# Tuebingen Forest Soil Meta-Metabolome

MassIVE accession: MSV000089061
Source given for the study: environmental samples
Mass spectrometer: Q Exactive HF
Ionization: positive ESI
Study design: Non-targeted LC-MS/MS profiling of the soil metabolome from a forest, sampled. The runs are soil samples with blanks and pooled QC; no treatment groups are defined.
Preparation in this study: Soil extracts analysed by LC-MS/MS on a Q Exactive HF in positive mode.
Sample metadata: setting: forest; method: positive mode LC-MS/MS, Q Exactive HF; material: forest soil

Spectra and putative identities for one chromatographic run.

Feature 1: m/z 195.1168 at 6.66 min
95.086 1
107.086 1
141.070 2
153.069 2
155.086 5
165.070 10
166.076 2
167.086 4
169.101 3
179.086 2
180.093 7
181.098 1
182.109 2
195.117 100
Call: Best ion formula, uncertain: C15H15+. May be an in-source fragment.
Peak assignments: m/z 95.086 C7H11+; m/z 107.086 C8H11+; m/z 141.070 C11H9+; m/z 153.069 C12H9+; m/z 155.086 C12H11+; m/z 165.070 C13H9+; m/z 167.086 C13H11+; m/z 169.101 C13H13+; m/z 179.086 C14H11+; m/z 180.093 C14H12+•; m/z 182.109 C14H14+•; m/z 195.117 precursor

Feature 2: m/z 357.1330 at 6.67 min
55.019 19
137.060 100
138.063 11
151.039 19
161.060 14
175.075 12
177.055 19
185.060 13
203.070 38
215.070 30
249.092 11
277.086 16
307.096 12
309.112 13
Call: The ion is C20H21O6+.
Peak assignments: m/z 55.019 C3H3O+; m/z 137.060 C8H9O2+; m/z 151.039 C8H7O3+; m/z 161.060 C10H9O2+; m/z 175.075 C11H11O2+; m/z 177.055 C10H9O3+; m/z 185.060 C12H9O2+; m/z 203.070 C12H11O3+; m/z 215.070 C13H11O3+; m/z 249.092 C17H13O2+; m/z 277.086 C18H13O3+; m/z 309.112 C19H17O4+
Chance of each structure: Balanophonin, COc1cc(C2Oc3c(OC)cc(C=CC=O)cc3C2CO)ccc1O as [M+H]+ (0.17); Erythro-Guaiacylglycerol-beta-coniferyl aldehyde ether, COc1cc(C(O)C(CO)Oc2ccc(C=CC=O)cc2OC)ccc1O as [M+H-H2O]+ (0.04); Pluviatilol, COc1cc(C2OCC3C(c4ccc5c(c4)OCO5)OCC23)ccc1O as [M+H]+ (0.03); other (0.76)

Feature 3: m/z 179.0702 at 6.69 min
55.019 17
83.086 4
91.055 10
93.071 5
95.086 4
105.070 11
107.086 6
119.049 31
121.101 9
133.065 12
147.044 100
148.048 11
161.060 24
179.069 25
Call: Tentative: Coniferyl aldehyde (C10H10O3, [M+H]+), COc1cc(C=CC=O)ccc1O, or a close isomer.
Peak assignments: m/z 55.019 C3H3O+; m/z 91.055 C7H7+; m/z 105.070 C8H9+; m/z 119.049 C8H7O+; m/z 133.065 C9H9O+; m/z 147.044 C9H7O2+; m/z 161.060 C10H9O2+; m/z 179.069 precursor

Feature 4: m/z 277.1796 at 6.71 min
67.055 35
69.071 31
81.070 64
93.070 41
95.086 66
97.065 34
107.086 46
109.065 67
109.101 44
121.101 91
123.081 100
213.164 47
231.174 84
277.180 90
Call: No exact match. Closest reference: a known compound, C=C1CCC2C(C)(C(=O)O)CCCC2(C)C1CCC(=CCO)CO ([M+H-H2O]+ 319.2268), shifted by -42.0470 (-C3H6). That gives C17H25O3+. The link is tentative.
Peak assignments: m/z 67.055 C5H7+; m/z 81.070 C6H9+; m/z 93.070 C7H9+; m/z 95.086 C7H11+; m/z 97.065 C6H9O+; m/z 107.086 C8H11+; m/z 109.065 C7H9O+; m/z 109.101 C8H13+; m/z 123.081 C8H11O+; m/z 213.164 C16H21+; m/z 231.174 C16H23O+; m/z 277.180 precursor

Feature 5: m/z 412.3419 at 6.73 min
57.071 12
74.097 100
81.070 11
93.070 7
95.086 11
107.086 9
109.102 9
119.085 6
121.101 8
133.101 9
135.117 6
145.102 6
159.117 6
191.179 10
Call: The ion is C24H46NO4+.
Peak assignments: m/z 57.071 C4H9+; m/z 81.070 C6H9+; m/z 93.070 C7H9+; m/z 95.086 C7H11+; m/z 107.086 C8H11+; m/z 109.102 C8H13+; m/z 119.085 C9H11+; m/z 191.179 C14H23+

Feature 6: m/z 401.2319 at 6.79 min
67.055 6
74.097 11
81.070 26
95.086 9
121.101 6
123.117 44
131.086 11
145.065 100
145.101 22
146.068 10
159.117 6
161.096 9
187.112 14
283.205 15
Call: The ion is C24H33O5+.
Peak assignments: m/z 67.055 C5H7+; m/z 81.070 C6H9+; m/z 95.086 C7H11+; m/z 145.065 C10H9O+; m/z 161.096 C11H13O+; m/z 187.112 C13H15O+; m/z 283.205 C20H27O+

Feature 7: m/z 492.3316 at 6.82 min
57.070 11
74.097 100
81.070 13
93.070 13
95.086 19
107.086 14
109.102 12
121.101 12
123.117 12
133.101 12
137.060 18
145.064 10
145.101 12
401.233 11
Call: The ion is C28H46NO6+.
Peak assignments: m/z 57.070 C4H9+; m/z 81.070 C6H9+; m/z 93.070 C7H9+; m/z 95.086 C7H11+; m/z 107.086 C8H11+; m/z 109.102 C8H13+; m/z 137.060 C8H9O2+; m/z 145.064 C10H9O+

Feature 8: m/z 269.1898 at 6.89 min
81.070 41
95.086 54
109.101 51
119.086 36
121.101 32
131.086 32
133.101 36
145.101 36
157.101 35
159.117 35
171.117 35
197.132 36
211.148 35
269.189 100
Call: No confident match or formula.

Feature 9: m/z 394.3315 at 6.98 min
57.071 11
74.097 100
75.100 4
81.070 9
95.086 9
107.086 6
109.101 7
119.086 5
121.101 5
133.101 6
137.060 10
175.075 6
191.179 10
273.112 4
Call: The ion is C24H44NO3+.
Peak assignments: m/z 57.071 C4H9+; m/z 74.097 C4H12N+; m/z 81.070 C6H9+; m/z 95.086 C7H11+; m/z 107.086 C8H11+; m/z 109.101 C8H13+; m/z 119.086 C9H11+; m/z 137.060 C8H9O2+; m/z 175.075 C11H11O2+; m/z 191.179 C14H23+

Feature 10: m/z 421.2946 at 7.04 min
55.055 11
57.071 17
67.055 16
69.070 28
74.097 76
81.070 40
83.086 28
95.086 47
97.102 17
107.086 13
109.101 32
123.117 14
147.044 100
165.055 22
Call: C25H41O5+; most likely C25H40O5 as [M+H]+. No structure assigned.
Peak assignments: m/z 55.055 C4H7+; m/z 57.071 C4H9+; m/z 67.055 C5H7+; m/z 69.070 C5H9+; m/z 81.070 C6H9+; m/z 83.086 C6H11+; m/z 95.086 C7H11+; m/z 97.102 C7H13+; m/z 107.086 C8H11+; m/z 109.101 C8H13+; m/z 147.044 C9H7O2+; m/z 165.055 C9H9O3+

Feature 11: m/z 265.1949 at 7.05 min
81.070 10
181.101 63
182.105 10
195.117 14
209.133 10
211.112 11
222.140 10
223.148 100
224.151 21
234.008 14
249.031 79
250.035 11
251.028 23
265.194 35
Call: The ion is C20H25+.
Peak assignments: m/z 81.070 C6H9+; m/z 181.101 C14H13+; m/z 195.117 C15H15+; m/z 209.133 C16H17+; m/z 222.140 C17H18+•; m/z 223.148 C17H19+; m/z 265.194 precursor

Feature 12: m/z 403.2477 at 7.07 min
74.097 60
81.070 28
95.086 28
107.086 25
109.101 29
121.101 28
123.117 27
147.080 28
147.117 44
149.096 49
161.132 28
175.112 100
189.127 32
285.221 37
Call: The ion is C24H35O5+. Class: Prenol lipids.
Peak assignments: m/z 81.070 C6H9+; m/z 95.086 C7H11+; m/z 107.086 C8H11+; m/z 109.101 C8H13+; m/z 147.080 C10H11O+; m/z 161.132 C12H17+; m/z 175.112 C12H15O+; m/z 189.127 C13H17O+

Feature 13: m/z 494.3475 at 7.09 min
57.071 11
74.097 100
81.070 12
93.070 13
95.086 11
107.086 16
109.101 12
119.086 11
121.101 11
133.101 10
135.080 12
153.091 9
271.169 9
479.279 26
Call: The ion is C28H48NO6+.
Peak assignments: m/z 57.071 C4H9+; m/z 81.070 C6H9+; m/z 93.070 C7H9+; m/z 95.086 C7H11+; m/z 107.086 C8H11+; m/z 109.101 C8H13+; m/z 119.086 C9H11+; m/z 135.080 C9H11O+; m/z 153.091 C9H13O2+; m/z 271.169 C18H23O2+

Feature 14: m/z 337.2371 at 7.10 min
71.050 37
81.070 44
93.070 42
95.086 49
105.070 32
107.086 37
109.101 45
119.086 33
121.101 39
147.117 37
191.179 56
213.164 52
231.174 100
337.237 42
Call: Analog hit: Dihydrotestosterone | CC12CCC3C(CCC4CC(=O)CCC43C)C1CCC2O | [M+H]+ | delta +46.0055 | +CH2O2. Formula C20H32O4, [M+H]+. Treat the relationship as a lead only.
Peak assignments: m/z 71.050 C4H7O+; m/z 81.070 C6H9+; m/z 93.070 C7H9+; m/z 95.086 C7H11+; m/z 105.070 C8H9+; m/z 107.086 C8H11+; m/z 109.101 C8H13+; m/z 119.086 C9H11+; m/z 337.237 precursor

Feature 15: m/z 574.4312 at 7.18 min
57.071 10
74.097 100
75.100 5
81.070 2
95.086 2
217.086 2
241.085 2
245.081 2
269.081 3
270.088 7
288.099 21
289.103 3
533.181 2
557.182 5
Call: No confident match or formula.

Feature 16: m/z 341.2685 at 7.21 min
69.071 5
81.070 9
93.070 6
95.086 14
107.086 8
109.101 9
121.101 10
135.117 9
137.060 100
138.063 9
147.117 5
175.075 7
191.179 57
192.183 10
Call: C20H37O4+; most likely C20H36O4 as [M+H]+. No structure assigned.
Peak assignments: m/z 69.071 C5H9+; m/z 81.070 C6H9+; m/z 93.070 C7H9+; m/z 95.086 C7H11+; m/z 107.086 C8H11+; m/z 109.101 C8H13+; m/z 137.060 C8H9O2+; m/z 191.179 C14H23+

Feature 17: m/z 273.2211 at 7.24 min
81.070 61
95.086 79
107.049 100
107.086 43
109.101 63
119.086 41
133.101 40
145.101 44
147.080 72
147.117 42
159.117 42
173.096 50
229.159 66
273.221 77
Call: The ion is C19H29O+.
Peak assignments: m/z 81.070 C6H9+; m/z 95.086 C7H11+; m/z 107.049 C7H7O+; m/z 107.086 C8H11+; m/z 109.101 C8H13+; m/z 119.086 C9H11+; m/z 147.080 C10H11O+; m/z 173.096 C12H13O+; m/z 229.159 C16H21O+; m/z 273.221 precursor

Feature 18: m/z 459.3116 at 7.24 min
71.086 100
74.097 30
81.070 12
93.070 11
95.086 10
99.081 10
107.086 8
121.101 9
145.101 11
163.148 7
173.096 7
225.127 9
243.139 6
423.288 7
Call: The ion is C28H43O5+.
Peak assignments: m/z 71.086 C5H11+; m/z 81.070 C6H9+; m/z 93.070 C7H9+; m/z 95.086 C7H11+; m/z 99.081 C6H11O+; m/z 107.086 C8H11+; m/z 163.148 C12H19+; m/z 173.096 C12H13O+; m/z 225.127 C16H17O+; m/z 243.139 C16H19O2+

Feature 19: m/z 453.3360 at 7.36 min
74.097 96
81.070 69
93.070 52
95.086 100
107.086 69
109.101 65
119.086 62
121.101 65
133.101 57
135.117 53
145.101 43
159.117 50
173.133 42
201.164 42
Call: The ion is C30H45O3+. Class: Prenol lipids.
Peak assignments: m/z 81.070 C6H9+; m/z 93.070 C7H9+; m/z 95.086 C7H11+; m/z 107.086 C8H11+; m/z 109.101 C8H13+; m/z 119.086 C9H11+; m/z 201.164 C15H21+

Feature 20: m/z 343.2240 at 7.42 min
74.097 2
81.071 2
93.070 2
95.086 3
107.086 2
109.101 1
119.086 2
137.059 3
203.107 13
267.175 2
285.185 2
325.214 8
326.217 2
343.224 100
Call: The ion is C20H32NaO3+. This ion alone may not settle the call.
Peak assignments: m/z 81.071 C6H9+; m/z 93.070 C7H9+; m/z 95.086 C7H11+; m/z 107.086 C8H11+; m/z 109.101 C8H13+; m/z 119.086 C9H11+; m/z 137.059 C8H9O2+; m/z 203.107 C13H15O2+; m/z 325.214 C20H30NaO2+; m/z 343.224 precursor

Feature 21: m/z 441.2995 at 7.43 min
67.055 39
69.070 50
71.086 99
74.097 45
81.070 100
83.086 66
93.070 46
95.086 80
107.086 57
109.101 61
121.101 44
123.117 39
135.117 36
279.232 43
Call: The ion is C28H41O4+.
Peak assignments: m/z 67.055 C5H7+; m/z 69.070 C5H9+; m/z 71.086 C5H11+; m/z 81.070 C6H9+; m/z 83.086 C6H11+; m/z 93.070 C7H9+; m/z 95.086 C7H11+; m/z 107.086 C8H11+; m/z 109.101 C8H13+; m/z 279.232 C18H31O2+

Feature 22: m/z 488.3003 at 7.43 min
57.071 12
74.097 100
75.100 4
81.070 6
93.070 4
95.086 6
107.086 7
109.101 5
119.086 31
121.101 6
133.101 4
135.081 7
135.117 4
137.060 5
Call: The ion is C28H42NO6+.
Peak assignments: m/z 57.071 C4H9+; m/z 81.070 C6H9+; m/z 95.086 C7H11+; m/z 107.086 C8H11+; m/z 109.101 C8H13+; m/z 119.086 C9H11+; m/z 135.081 C9H11O+; m/z 137.060 C8H9O2+

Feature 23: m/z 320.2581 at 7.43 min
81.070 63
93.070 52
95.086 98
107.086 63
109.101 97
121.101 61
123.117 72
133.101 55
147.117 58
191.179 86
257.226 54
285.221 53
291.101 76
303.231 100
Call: C20H34NO2+; most likely C20H30O2 as [M+NH4]+. No structure assigned.
Peak assignments: m/z 81.070 C6H9+; m/z 93.070 C7H9+; m/z 95.086 C7H11+; m/z 107.086 C8H11+; m/z 109.101 C8H13+; m/z 191.179 C14H23+; m/z 285.221 C20H29O+; m/z 303.231 C20H31O2+

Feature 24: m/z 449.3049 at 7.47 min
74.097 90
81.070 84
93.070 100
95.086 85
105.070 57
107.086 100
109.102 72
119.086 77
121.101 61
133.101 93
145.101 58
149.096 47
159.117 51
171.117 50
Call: The ion is C30H41O3+.
Peak assignments: m/z 81.070 C6H9+; m/z 93.070 C7H9+; m/z 95.086 C7H11+; m/z 105.070 C8H9+; m/z 107.086 C8H11+; m/z 109.102 C8H13+; m/z 119.086 C9H11+

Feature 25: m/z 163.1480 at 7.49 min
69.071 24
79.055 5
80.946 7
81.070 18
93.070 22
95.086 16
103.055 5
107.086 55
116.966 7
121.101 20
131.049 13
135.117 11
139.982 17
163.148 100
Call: The ion is C12H19+.
Peak assignments: m/z 69.071 C5H9+; m/z 79.055 C6H7+; m/z 81.070 C6H9+; m/z 93.070 C7H9+; m/z 95.086 C7H11+; m/z 107.086 C8H11+; m/z 163.148 precursor

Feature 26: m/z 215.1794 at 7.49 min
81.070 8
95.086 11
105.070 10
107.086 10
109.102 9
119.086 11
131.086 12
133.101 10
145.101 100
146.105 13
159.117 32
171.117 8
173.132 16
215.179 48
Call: The ion is C16H23+.
Peak assignments: m/z 81.070 C6H9+; m/z 95.086 C7H11+; m/z 105.070 C8H9+; m/z 107.086 C8H11+; m/z 109.102 C8H13+; m/z 119.086 C9H11+; m/z 215.179 precursor

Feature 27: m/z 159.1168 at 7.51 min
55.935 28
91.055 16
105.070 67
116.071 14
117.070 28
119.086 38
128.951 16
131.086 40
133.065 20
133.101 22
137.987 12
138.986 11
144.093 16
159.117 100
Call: The ion is C12H15+.
Peak assignments: m/z 91.055 C7H7+; m/z 105.070 C8H9+; m/z 117.070 C9H9+; m/z 119.086 C9H11+; m/z 144.093 C11H12+•

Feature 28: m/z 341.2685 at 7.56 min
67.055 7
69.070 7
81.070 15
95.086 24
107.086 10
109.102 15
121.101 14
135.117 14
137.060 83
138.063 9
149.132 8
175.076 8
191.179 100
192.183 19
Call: C20H37O4+; most likely C20H36O4 as [M+H]+. No structure assigned.
Peak assignments: m/z 67.055 C5H7+; m/z 69.070 C5H9+; m/z 81.070 C6H9+; m/z 95.086 C7H11+; m/z 107.086 C8H11+; m/z 109.102 C8H13+; m/z 137.060 C8H9O2+; m/z 149.132 C11H17+; m/z 191.179 C14H23+

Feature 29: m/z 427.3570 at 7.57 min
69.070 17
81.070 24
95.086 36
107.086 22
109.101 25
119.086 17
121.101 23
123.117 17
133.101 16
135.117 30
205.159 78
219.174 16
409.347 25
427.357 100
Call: The ion is C29H47O2+. Class: Prenol lipids.
Peak assignments: m/z 69.070 C5H9+; m/z 81.070 C6H9+; m/z 95.086 C7H11+; m/z 107.086 C8H11+; m/z 109.101 C8H13+; m/z 119.086 C9H11+; m/z 205.159 C14H21O+; m/z 219.174 C15H23O+; m/z 409.347 C29H45O+; m/z 427.357 precursor

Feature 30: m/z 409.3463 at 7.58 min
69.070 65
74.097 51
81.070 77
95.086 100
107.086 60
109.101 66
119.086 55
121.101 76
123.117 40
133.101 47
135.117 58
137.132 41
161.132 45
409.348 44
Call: The ion is C29H45O+. Possibly an in-source product of 29.
Peak assignments: m/z 69.070 C5H9+; m/z 81.070 C6H9+; m/z 95.086 C7H11+; m/z 107.086 C8H11+; m/z 109.101 C8H13+; m/z 119.086 C9H11+; m/z 137.132 C10H17+; m/z 161.132 C12H17+; m/z 409.348 precursor
